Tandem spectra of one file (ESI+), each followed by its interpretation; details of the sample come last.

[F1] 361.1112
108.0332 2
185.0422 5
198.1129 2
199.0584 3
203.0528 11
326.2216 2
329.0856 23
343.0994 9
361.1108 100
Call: C13H22NaO10+; most likely C13H22O10 as [M+Na]+. No structure assigned. Estimated probability 0.97. RT = 112 s.
Peak formulas, by exact mass: m/z 185.0422 C6H10NaO5+; m/z 199.0584 C7H12NaO5+; m/z 203.0528 C6H12NaO6+; m/z 329.0856 C12H18NaO9+; m/z 343.0994 C13H20NaO9+; m/z 361.1108 precursor

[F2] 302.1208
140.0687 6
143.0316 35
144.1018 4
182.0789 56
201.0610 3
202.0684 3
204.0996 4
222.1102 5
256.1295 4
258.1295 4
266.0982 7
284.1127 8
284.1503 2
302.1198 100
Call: C11H21NNaO7+; most likely C11H21NO7 as [M+Na]+. No structure assigned. Estimated probability 0.97. RT = 37 s.
Peak formulas, by exact mass: m/z 140.0687 C5H11NNaO2+; m/z 143.0316 C4H8NaO4+; m/z 144.1018 C7H14NO2+; m/z 182.0789 C7H13NNaO3+; m/z 202.0684 C6H13NNaO5+; m/z 222.1102 C10H17NNaO3+; m/z 302.1198 precursor
Chance of each structure for C11H21NO7 [M+Na]+: CC(C)C(NC(C=O)C(O)C(O)C(O)CO)C(=O)O (0.13); N-(1-deoxy-fructopyranos-1-yl)-valine betaine, CC(C)C(NCC1(O)OCC(O)C(O)C1O)C(=O)O (0.05); none of these (0.82)

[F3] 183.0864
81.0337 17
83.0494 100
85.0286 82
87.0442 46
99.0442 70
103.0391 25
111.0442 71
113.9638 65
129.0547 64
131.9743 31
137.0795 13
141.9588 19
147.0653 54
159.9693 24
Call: The ion is C6H15O6+. Likely class: Organooxygen compounds. Estimated probability 1.00. RT = 35 s.
Peak formulas, by exact mass: m/z 81.0337 C5H5O+; m/z 83.0494 C5H7O+; m/z 85.0286 C4H5O2+; m/z 87.0442 C4H7O2+; m/z 99.0442 C5H7O2+; m/z 103.0391 C4H7O3+; m/z 111.0442 C6H7O2+; m/z 129.0547 C6H9O3+; m/z 147.0653 C6H11O4+

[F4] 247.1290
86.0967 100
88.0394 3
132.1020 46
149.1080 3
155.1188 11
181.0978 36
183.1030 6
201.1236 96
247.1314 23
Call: C10H19N2O5+; most likely C10H18N2O5 as [M+H]+. No structure assigned. Estimated probability 0.95. RT = 159 s.
Peak formulas, by exact mass: m/z 86.0967 C5H12N+; m/z 132.1020 C6H14NO2+; m/z 155.1188 C8H15N2O+; m/z 181.0978 C9H13N2O2+; m/z 201.1236 C9H17N2O3+; m/z 247.1314 precursor
Chance of each structure for C10H18N2O5 [M+H]+: beta-Aspartylleucine, CC(C)CC(NC(=O)CC(N)C(=O)O)C(=O)O (0.43); Asp-Ile, CCC(C)C(NC(=O)C(N)CC(=O)O)C(=O)O (0.03); none of these (0.54)

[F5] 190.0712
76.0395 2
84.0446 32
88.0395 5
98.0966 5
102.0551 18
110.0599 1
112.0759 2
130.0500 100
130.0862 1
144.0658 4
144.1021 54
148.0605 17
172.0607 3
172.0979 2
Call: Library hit: N-acetyl-dl-glutamic acid; C7H11NO5; [M+H]+; CC(=O)NC(CCC(=O)O)C(=O)O. RT = 46 s.
Peak formulas, by exact mass: m/z 84.0446 C4H6NO+; m/z 102.0551 C4H8NO2+; m/z 130.0500 C5H8NO3+ (*CC(NC(C)=O)C(=O)O); m/z 144.0658 C6H10NO3+; m/z 148.0605 C5H10NO4+; m/z 172.0607 C7H10NO4+

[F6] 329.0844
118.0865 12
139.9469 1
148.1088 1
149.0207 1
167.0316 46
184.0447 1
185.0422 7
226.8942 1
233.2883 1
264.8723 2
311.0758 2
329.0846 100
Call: C12H18NaO9+; most likely C12H18O9 as [M+Na]+. No structure assigned. Estimated probability 0.97. RT = 69 s.
Peak formulas, by exact mass: m/z 167.0316 C6H8NaO4+; m/z 185.0422 C6H10NaO5+; m/z 329.0846 precursor
Chance of each structure for C12H18O9 [M+Na]+: Penicitriketo, CC(=O)C1(O)C=C(OC2OC(CO)C(O)C(O)C2O)CO1 (0.10); CC1OC(CO)=C(OC2OC(CO)C(O)C(O)C2O)C1=O (0.03); CC1=C(OC2OC(CO)C(O)C(O)C2O)C(=O)C(O)CO1 (in silico) (0.03); none of these (0.84)

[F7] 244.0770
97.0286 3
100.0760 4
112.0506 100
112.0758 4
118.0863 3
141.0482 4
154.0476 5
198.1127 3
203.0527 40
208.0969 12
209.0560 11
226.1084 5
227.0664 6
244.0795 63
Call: Not annotated. RT = 35 s

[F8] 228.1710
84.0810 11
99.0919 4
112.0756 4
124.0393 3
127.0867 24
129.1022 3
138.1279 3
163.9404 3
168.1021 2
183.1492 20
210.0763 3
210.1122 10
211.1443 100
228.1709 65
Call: C11H22N3O2+; most likely C11H21N3O2 as [M+H]+. No structure assigned. Estimated probability 0.91. RT = 86 s.
Peak formulas, by exact mass: m/z 84.0810 C5H10N+; m/z 99.0919 C5H11N2+; m/z 127.0867 C6H11N2O+; m/z 183.1492 C10H19N2O+; m/z 211.1443 C11H19N2O2+; m/z 228.1709 precursor
Chance of each structure for C11H21N3O2 [M+H]+: 3-(4-aminobutyl)-6-propan-2-ylpiperazine-2,5-dione, CC(C)C1NC(=O)C(CCCCN)NC1=O (in silico) (0.18); none of these (0.82)

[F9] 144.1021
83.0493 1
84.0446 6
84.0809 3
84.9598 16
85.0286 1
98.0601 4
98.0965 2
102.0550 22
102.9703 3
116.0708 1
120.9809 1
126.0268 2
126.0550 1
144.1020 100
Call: The ion is C7H14NO2+. Estimated probability 1.00. RT = 43 s.
Peak formulas, by exact mass: m/z 84.0446 C4H6NO+; m/z 84.0809 C5H10N+; m/z 98.0601 C5H8NO+; m/z 98.0965 C6H12N+; m/z 102.0550 C4H8NO2+; m/z 144.1020 precursor

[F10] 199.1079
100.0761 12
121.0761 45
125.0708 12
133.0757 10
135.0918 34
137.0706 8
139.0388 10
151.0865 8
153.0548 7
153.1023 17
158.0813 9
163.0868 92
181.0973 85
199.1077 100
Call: C9H15N2O3+; most likely C9H14N2O3 as [M+H]+. No structure assigned. Likely class: Diazines. Estimated probability 0.98. RT = 131 s.
Peak formulas, by exact mass: m/z 100.0761 C5H10NO+; m/z 121.0761 C7H9N2+; m/z 125.0708 C6H9N2O+; m/z 133.0757 C8H9N2+; m/z 135.0918 C8H11N2+; m/z 137.0706 C7H9N2O+; m/z 139.0388 C7H7O3+; m/z 151.0865 C8H11N2O+; m/z 153.0548 C8H9O3+; m/z 153.1023 C8H13N2O+; m/z 158.0813 C7H12NO3+; m/z 163.0868 C9H11N2O+; m/z 181.0973 C9H13N2O2+; m/z 199.1077 precursor
Chance of each structure for C9H14N2O3 [M+H]+: 2-Methyl-3-(2',3',4'-trihydroxybutyl)pyrazine, Cc1nccnc1CC(O)C(O)CO (0.26); 4-(6-methylpyrazin-2-yl)butane-1,2,3-triol, Cc1cncc(CC(O)C(O)CO)n1 (0.22); none of these (0.52)

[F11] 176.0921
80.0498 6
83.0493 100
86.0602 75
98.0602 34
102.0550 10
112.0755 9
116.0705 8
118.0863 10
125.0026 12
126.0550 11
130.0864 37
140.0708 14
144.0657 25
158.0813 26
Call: C7H14NO4+; most likely C7H13NO4 as [M+H]+. No structure assigned. Estimated probability 0.86. RT = 66 s.
Peak formulas, by exact mass: m/z 80.0498 C5H6N+; m/z 83.0493 C5H7O+; m/z 86.0602 C4H8NO+; m/z 98.0602 C5H8NO+; m/z 102.0550 C4H8NO2+; m/z 112.0755 C6H10NO+; m/z 116.0705 C5H10NO2+; m/z 118.0863 C5H12NO2+; m/z 126.0550 C6H8NO2+; m/z 130.0864 C6H12NO2+; m/z 140.0708 C7H10NO2+; m/z 144.0657 C6H10NO3+; m/z 158.0813 C7H12NO3+

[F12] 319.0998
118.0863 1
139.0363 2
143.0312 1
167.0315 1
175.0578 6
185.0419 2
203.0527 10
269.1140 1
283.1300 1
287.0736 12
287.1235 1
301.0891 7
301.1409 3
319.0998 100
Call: C11H20NaO9+; most likely C11H20O9 as [M+Na]+. No structure assigned. Estimated probability 0.93. RT = 40 s.
Peak formulas, by exact mass: m/z 139.0363 C5H8NaO3+; m/z 143.0312 C4H8NaO4+; m/z 167.0315 C6H8NaO4+; m/z 175.0578 C5H12NaO5+; m/z 185.0419 C6H10NaO5+; m/z 203.0527 C6H12NaO6+; m/z 287.0736 C10H16NaO8+; m/z 301.0891 C11H18NaO8+; m/z 319.0998 precursor

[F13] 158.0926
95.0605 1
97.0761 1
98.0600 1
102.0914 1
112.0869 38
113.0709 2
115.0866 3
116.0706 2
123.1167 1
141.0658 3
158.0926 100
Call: C6H12N3O2+; most likely C6H11N3O2 as [M+H]+. No structure assigned. Likely class: Carboxylic acids and derivatives. Estimated probability 0.93. RT = 40 s.
Peak formulas, by exact mass: m/z 112.0869 C5H10N3+; m/z 113.0709 C5H9N2O+; m/z 115.0866 C5H11N2O+; m/z 116.0706 C5H10NO2+; m/z 141.0658 C6H9N2O2+; m/z 158.0926 precursor
Chance of each structure for C6H11N3O2 [M+H]+: 2-amino-5-(cyanoamino)pentanoic acid, N#CNCCCC(N)C(=O)O (0.39); NC1=NCCCC(C(=O)O)N1 (0.10); none of these (0.51)

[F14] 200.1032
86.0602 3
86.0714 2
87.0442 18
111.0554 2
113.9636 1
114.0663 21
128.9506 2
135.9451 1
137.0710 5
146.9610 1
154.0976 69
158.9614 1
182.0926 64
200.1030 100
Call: The ion is C8H14N3O3+. Estimated probability 1.00. RT = 50 s.
Peak formulas, by exact mass: m/z 86.0602 C4H8NO+; m/z 87.0442 C4H7O2+; m/z 114.0663 C4H8N3O+; m/z 137.0710 C7H9N2O+; m/z 154.0976 C7H12N3O+; m/z 182.0926 C8H12N3O2+; m/z 200.1030 precursor

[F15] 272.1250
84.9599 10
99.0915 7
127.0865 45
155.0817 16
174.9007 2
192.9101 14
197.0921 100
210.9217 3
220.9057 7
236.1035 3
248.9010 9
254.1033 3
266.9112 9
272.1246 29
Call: C11H18N3O5+; most likely C11H17N3O5 as [M+H]+. No structure assigned. Likely class: Carboxylic acids and derivatives. Estimated probability 0.95. RT = 128 s.
Peak formulas, by exact mass: m/z 99.0915 C5H11N2+; m/z 127.0865 C6H11N2O+; m/z 155.0817 C7H11N2O2+; m/z 197.0921 C9H13N2O3+; m/z 272.1246 precursor

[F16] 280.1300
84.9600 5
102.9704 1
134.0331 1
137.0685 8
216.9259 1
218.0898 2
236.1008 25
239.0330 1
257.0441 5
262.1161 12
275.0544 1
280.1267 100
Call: Unknown. RT = 77 s

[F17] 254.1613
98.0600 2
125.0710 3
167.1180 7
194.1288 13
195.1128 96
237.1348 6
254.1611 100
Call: The ion is C11H20N5O2+. Estimated probability 1.00. RT = 144 s.
Peak formulas, by exact mass: m/z 167.1180 C9H15N2O+; m/z 194.1288 C10H16N3O+; m/z 195.1128 C10H15N2O2+; m/z 237.1348 C11H17N4O2+; m/z 254.1611 precursor

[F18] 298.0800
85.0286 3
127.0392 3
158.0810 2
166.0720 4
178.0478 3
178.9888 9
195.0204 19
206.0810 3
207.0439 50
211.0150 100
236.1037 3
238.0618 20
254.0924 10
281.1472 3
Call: Not annotated. RT = 54 s

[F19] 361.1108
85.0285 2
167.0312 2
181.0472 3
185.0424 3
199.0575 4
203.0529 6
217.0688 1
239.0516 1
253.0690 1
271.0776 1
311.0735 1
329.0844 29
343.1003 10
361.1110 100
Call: C13H22NaO10+; most likely C13H22O10 as [M+Na]+. No structure assigned. Estimated probability 0.98. RT = 50 s.
Peak formulas, by exact mass: m/z 85.0285 C4H5O2+; m/z 167.0312 C6H8NaO4+; m/z 181.0472 C7H10NaO4+; m/z 185.0424 C6H10NaO5+; m/z 199.0575 C7H12NaO5+; m/z 203.0529 C6H12NaO6+; m/z 329.0844 C12H18NaO9+; m/z 343.1003 C13H20NaO9+; m/z 361.1110 precursor

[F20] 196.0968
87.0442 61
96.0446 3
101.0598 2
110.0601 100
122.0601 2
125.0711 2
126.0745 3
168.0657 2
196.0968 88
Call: The ion is C10H14NO3+. Estimated probability 1.00. RT = 95 s.
Peak formulas, by exact mass: m/z 87.0442 C4H7O2+; m/z 110.0601 C6H8NO+; m/z 196.0968 precursor

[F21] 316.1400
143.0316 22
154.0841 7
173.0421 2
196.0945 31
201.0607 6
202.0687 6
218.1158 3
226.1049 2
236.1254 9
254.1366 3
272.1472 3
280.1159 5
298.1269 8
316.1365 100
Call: Unassigned. RT = 55 s

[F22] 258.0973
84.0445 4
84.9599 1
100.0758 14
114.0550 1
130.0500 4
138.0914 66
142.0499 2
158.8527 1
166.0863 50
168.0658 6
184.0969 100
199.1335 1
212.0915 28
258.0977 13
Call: C11H16NO6+; most likely C11H15NO6 as [M+H]+. No structure assigned. Likely class: Carboxylic acids and derivatives. Estimated probability 0.89. RT = 152 s.
Peak formulas, by exact mass: m/z 100.0758 C5H10NO+; m/z 130.0500 C5H8NO3+; m/z 138.0914 C8H12NO+; m/z 166.0863 C9H12NO2+; m/z 168.0658 C8H10NO3+; m/z 184.0969 C9H14NO3+; m/z 212.0915 C10H14NO4+; m/z 258.0977 precursor
Chance of each structure for C11H15NO6 [M+H]+: 2-(3,4-dimethyl-2,5-dioxopyrrolidin-1-yl)pentanedioic acid, CC1C(=O)N(C(CCC(=O)O)C(=O)O)C(=O)C1C (0.12); 2-(4-methyl-2,6-dioxopiperidin-1-yl)pentanedioic acid, CC1CC(=O)N(C(CCC(=O)O)C(=O)O)C(=O)C1 (0.10); O=C(O)C(=O)CCCCN1C(=O)CCC1C(=O)O (in silico) (0.06); none of these (0.72)

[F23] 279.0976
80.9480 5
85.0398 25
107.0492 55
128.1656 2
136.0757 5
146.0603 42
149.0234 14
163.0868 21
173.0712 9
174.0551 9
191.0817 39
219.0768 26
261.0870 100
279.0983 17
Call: C13H15N2O5+; most likely C13H14N2O5 as [M+H]+. No structure assigned. Likely class: Carboxylic acids and derivatives. Estimated probability 0.99. RT = 153 s.
Peak formulas, by exact mass: m/z 85.0398 C3H5N2O+; m/z 107.0492 C7H7O+; m/z 136.0757 C8H10NO+; m/z 146.0603 C9H8NO+; m/z 149.0234 C8H5O3+; m/z 163.0868 C9H11N2O+; m/z 173.0712 C10H9N2O+; m/z 174.0551 C10H8NO2+; m/z 191.0817 C10H11N2O2+; m/z 219.0768 C11H11N2O3+; m/z 261.0870 C13H13N2O4+; m/z 279.0983 precursor
Chance of each structure for C13H14N2O5 [M+H]+: O=C(O)CC1NC(=O)C(Cc2ccc(O)cc2)NC1=O (in silico) (0.19); none of these (0.81)

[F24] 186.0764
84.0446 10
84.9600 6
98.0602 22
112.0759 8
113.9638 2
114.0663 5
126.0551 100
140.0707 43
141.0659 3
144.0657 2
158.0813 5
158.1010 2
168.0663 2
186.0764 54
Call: The ion is C8H12NO4+. Estimated probability 1.00. RT = 73 s.
Peak formulas, by exact mass: m/z 84.0446 C4H6NO+; m/z 98.0602 C5H8NO+; m/z 112.0759 C6H10NO+; m/z 126.0551 C6H8NO2+; m/z 140.0707 C7H10NO2+; m/z 158.0813 C7H12NO3+; m/z 186.0764 precursor
Chance of each structure for C8H13NO5 [M+H-H2O]+: 2-(2-oxopropylamino)pentanedioic acid, CC(=O)CNC(CCC(=O)O)C(=O)O (0.32); none of these (0.68)

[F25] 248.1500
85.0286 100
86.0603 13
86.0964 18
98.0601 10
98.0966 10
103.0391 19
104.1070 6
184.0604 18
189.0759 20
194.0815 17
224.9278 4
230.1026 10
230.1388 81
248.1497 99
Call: [M+H]+ of CAR 4:0;O, C11H21NO5 (rule-based lipid annotation). Only the carbons, unsaturation and extra oxygens of the chain are known. RT = 47 s.
Peak formulas, by exact mass: m/z 85.0286 C4H5O2+; m/z 86.0603 C4H8NO+; m/z 86.0964 C5H12N+; m/z 98.0601 C5H8NO+; m/z 98.0966 C6H12N+; m/z 103.0391 C4H7O3+; m/z 104.1070 C5H14NO+; m/z 189.0759 C8H13O5+; m/z 230.1388 C11H20NO4+; m/z 248.1497 precursor

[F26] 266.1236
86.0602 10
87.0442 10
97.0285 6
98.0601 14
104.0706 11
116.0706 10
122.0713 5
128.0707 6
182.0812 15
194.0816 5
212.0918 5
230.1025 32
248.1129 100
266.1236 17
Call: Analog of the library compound (O=CC(NCC(O)CO)C(O)C(O)C(O)CO); mass difference +12.0000, +C. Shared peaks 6, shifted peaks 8. That gives C10H19NO7 ([M+H]+). The scaffold is a hypothesis. RT = 32 s.
Peak formulas, by exact mass: m/z 86.0602 C4H8NO+; m/z 97.0285 C5H5O2+; m/z 98.0601 C5H8NO+; m/z 104.0706 C4H10NO2+; m/z 116.0706 C5H10NO2+; m/z 128.0707 C6H10NO2+; m/z 182.0812 C9H12NO3+; m/z 194.0816 C10H12NO3+; m/z 212.0918 C10H14NO4+; m/z 230.1025 C10H16NO5+; m/z 248.1129 C10H18NO6+; m/z 266.1236 precursor

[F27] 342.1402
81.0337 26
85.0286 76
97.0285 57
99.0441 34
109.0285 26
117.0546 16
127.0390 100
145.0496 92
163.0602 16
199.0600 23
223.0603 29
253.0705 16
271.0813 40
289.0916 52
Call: C12H24NO10+; most likely C12H20O10 as [M+NH4]+. No structure assigned. Estimated probability 0.98. RT = 35 s.
Peak formulas, by exact mass: m/z 81.0337 C5H5O+; m/z 85.0286 C4H5O2+; m/z 97.0285 C5H5O2+; m/z 99.0441 C5H7O2+; m/z 109.0285 C6H5O2+; m/z 117.0546 C5H9O3+; m/z 127.0390 C6H7O3+; m/z 145.0496 C6H9O4+; m/z 163.0602 C6H11O5+; m/z 199.0600 C9H11O5+; m/z 223.0603 C11H11O5+; m/z 253.0705 C12H13O6+; m/z 271.0813 C12H15O7+; m/z 289.0916 C12H17O8+

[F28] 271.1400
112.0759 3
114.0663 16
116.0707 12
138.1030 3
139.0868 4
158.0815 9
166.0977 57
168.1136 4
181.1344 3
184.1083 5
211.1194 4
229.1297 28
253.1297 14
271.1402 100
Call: C11H19N4O4+; most likely C11H18N4O4 as [M+H]+. No structure assigned. Likely class: Carboxylic acids and derivatives. Estimated probability 0.95. RT = 57 s.
Peak formulas, by exact mass: m/z 112.0759 C6H10NO+; m/z 114.0663 C4H8N3O+; m/z 116.0707 C5H10NO2+; m/z 138.1030 C7H12N3+; m/z 139.0868 C7H11N2O+; m/z 158.0815 C7H12NO3+; m/z 166.0977 C8H12N3O+; m/z 168.1136 C8H14N3O+; m/z 181.1344 C10H17N2O+; m/z 184.1083 C8H14N3O2+; m/z 211.1194 C9H15N4O2+; m/z 229.1297 C9H17N4O3+; m/z 253.1297 C11H17N4O3+; m/z 271.1402 precursor
Chance of each structure for C11H18N4O4 [M+H]+: CC(=O)NC(CCCN=C1NC(=O)C(C)N1)C(=O)O (in silico) (0.20); none of these (0.80)

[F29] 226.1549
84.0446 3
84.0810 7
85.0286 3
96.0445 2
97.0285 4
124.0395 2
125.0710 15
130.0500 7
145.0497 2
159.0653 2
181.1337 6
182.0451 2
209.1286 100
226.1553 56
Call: C11H20N3O2+; most likely C11H19N3O2 as [M+H]+. No structure assigned. Likely class: Carboxylic acids and derivatives. Estimated probability 0.95. RT = 38 s.
Peak formulas, by exact mass: m/z 84.0810 C5H10N+; m/z 125.0710 C6H9N2O+; m/z 181.1337 C10H17N2O+; m/z 209.1286 C11H17N2O2+; m/z 226.1553 precursor
Chance of each structure for C11H19N3O2 [M+H]+: NCCCCC1NC(=O)C2CCCN2C1=O (0.40); none of these (0.60)

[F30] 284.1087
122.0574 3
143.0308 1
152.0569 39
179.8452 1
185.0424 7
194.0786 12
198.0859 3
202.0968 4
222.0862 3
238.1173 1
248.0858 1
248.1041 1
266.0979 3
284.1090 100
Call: No confident match or formula. RT = 104 s

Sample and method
Species: Fusarium culmorum
Mass spectrometer: Q-Exactive
Preparation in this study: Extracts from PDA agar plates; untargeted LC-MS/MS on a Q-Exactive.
Treatment: monoculture
Medium: PDA agar
Study: Fusarium - Serratia Interaction
Keywords: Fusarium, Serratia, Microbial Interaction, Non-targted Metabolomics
